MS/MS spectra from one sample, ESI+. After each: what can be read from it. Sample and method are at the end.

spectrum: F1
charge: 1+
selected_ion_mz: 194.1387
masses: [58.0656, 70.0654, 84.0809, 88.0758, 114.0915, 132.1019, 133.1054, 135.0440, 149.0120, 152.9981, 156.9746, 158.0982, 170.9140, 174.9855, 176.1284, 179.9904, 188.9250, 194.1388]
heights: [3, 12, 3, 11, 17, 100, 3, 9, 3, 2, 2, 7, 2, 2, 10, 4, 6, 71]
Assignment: C8H20NO4+; most likely C8H19NO4 as [M+H]+. No structure assigned. Estimated probability 0.97. RT = 18 s.
Possible structures for C8H19NO4 [M+H]+ (probability): 2-[2-(2-hydroxyethoxy)ethyl-(2-hydroxyethyl)amino]ethanol, OCCOCCN(CCO)CCO 0.35; other 0.65
Peak assignments: 194.1388 precursor; 176.1284 C8H18NO3+ (loss of H2O); 132.1019 C6H14NO2+ (loss of C2H6O2); 114.0915 C6H12NO+ (loss of C2H8O3); 88.0758 C4H10NO+; 70.0654 C4H8N+

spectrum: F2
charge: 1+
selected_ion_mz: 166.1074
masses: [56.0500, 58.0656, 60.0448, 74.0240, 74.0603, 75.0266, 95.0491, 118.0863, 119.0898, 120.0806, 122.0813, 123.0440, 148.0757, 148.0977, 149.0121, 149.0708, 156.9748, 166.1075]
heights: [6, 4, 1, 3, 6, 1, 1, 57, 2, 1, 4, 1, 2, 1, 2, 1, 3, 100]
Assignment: Composition C6H16NO4+; not identified further. Estimated probability 1.00. RT = 20 s.
Possible structures for C6H15NO4 [M+H]+ (probability): 2-hydroxy-N,N-bis(2-hydroxyethyl)ethanamine oxide, [O-][N+](CCO)(CCO)CCO 0.48; other 0.52
Peak assignments: 166.1075 precursor; 122.0813 C4H12NO3+ (loss of C2H4O); 118.0863 C5H12NO2+ (loss of CH4O2); 74.0603 C3H8NO+ (loss of C3H8O3); 74.0240 C2H4NO2+ (loss of C4H12O2); 58.0656 C3H8N+; 56.0500 C3H6N+

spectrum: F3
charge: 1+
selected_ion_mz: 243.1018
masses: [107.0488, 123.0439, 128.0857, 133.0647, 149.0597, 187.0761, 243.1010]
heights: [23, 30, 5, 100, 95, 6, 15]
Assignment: Composition C15H15O3+; not identified further. Estimated probability 1.00. RT = 164 s.
Peak assignments: 243.1010 precursor; 187.0761 C12H11O2+ (loss of C3H4O); 149.0597 C9H9O2+ (loss of C6H6O); 133.0647 C9H9O+; 123.0439 C7H7O2+; 107.0488 C7H7O+

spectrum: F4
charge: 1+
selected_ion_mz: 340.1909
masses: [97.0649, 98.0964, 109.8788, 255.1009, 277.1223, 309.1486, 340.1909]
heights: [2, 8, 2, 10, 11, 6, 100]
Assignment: Formula only (level 4): ion C21H26NO3+; adduct uncertain. RT = 227 s.
Peak assignments: 340.1909 precursor; 309.1486 C20H21O3+ (loss of CH5N); 277.1223 C19H17O2+ (loss of C2H9NO); 255.1009 C16H15O3+ (loss of C5H11N); 98.0964 C6H12N+; 97.0649 C6H9O+

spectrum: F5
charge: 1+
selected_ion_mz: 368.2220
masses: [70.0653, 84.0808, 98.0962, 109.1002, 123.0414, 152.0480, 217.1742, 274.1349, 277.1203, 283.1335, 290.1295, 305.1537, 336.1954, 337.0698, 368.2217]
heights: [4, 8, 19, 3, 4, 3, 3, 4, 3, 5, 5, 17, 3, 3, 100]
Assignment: Tentative composition C23H30NO3+. Estimated probability 0.60. RT = 283 s.
Peak assignments: 368.2217 precursor; 336.1954 C22H26NO2+ (loss of CH4O); 305.1537 C21H21O2+ (loss of C2H9NO); 290.1295 C20H18O2+•; 283.1335 C18H19O3+ (loss of C5H11N); 274.1349 C20H18O+•; 98.0962 C6H12N+; 84.0808 C5H10N+; 70.0653 C4H8N+

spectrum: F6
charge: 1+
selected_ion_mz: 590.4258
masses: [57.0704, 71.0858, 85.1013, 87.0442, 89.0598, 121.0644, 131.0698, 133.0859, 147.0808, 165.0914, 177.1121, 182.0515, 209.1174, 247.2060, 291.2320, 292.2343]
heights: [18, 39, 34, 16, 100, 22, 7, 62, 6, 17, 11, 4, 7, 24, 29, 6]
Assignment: C31H60NO9+; most likely C31H56O9 as [M+NH4]+. No structure assigned. Class: Phenol ethers. Estimated probability 0.98. RT = 407 s.
Possible structures for C31H56O9 [M+NH4]+ (probability): CCCCCCCCCc1ccc(OCCOCCOCCOCCOCCOCCOCCOCCO)cc1 0.42; CCCCCCC(C)(C)c1ccc(OCCOCCOCCOCCOCCOCCOCCOCCO)cc1 0.07; CCC(C)CCC(CC)c1ccc(OCCOCCOCCOCCOCCOCCOCCOCCO)cc1 0.03; other 0.48
Peak assignments: 291.2320 C19H31O2+; 247.2060 C17H27O+; 209.1174 C12H17O3+; 165.0914 C10H13O2+; 147.0808 C10H11O+; 131.0698 C6H11O3+; 121.0644 C8H9O+; 87.0442 C4H7O2+; 85.1013 C6H13+; 71.0858 C5H11+; 57.0704 C4H9+

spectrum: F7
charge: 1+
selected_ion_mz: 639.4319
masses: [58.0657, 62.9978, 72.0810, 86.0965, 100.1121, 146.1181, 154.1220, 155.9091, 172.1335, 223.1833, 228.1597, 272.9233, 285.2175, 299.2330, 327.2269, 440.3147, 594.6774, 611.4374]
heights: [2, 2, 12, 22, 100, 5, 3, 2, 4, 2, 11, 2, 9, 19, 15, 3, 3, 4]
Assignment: C33H59N4O8+; most likely C33H58N4O8 as [M+H]+. No structure assigned. Estimated probability 0.98. RT = 442 s.
Possible structures for C33H58N4O8 [M+H]+ (probability): Sporidesmolide-I, CC(C)CC1N=C(O)C(C(C)C)N=C(O)C(C(C)C)OC(=O)C(CC(C)C)N(C)C(=O)C(C(C)C)N=C(O)C(C(C)C)OC1=O 0.30; CC(C)CC1NC(=O)C(C(C)C)NC(=O)CC(C)COC(=O)C(CC(C)C)N(C)C(=O)C(C(C)C)NC(=O)C(C(C)C)OC1=O 0.15; other 0.55
Peak assignments: 299.2330 C16H31N2O3+; 285.2175 C15H29N2O3+; 228.1597 C12H22NO3+; 172.1335 C9H18NO2+; 146.1181 C7H16NO2+; 100.1121 C6H14N+; 86.0965 C5H12N+; 72.0810 C4H10N+

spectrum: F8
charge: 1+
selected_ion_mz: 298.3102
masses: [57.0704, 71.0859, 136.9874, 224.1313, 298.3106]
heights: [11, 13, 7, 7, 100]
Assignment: Composition C19H40NO+; not identified further. Estimated probability 1.00. RT = 488 s.
Peak assignments: 298.3106 precursor; 71.0859 C5H11+; 57.0704 C4H9+

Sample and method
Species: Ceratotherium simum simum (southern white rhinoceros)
Instrument: Q Exactive
Study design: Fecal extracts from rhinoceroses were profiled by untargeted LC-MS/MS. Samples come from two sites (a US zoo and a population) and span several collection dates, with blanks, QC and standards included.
This injection: material: feces; health: healthy; sex: male; method: C18 reverse phase, positive ESI, Q Exactive; extract: methanol-water (1:1)
Project: SD Zoo - Rhino fecal samples 2019
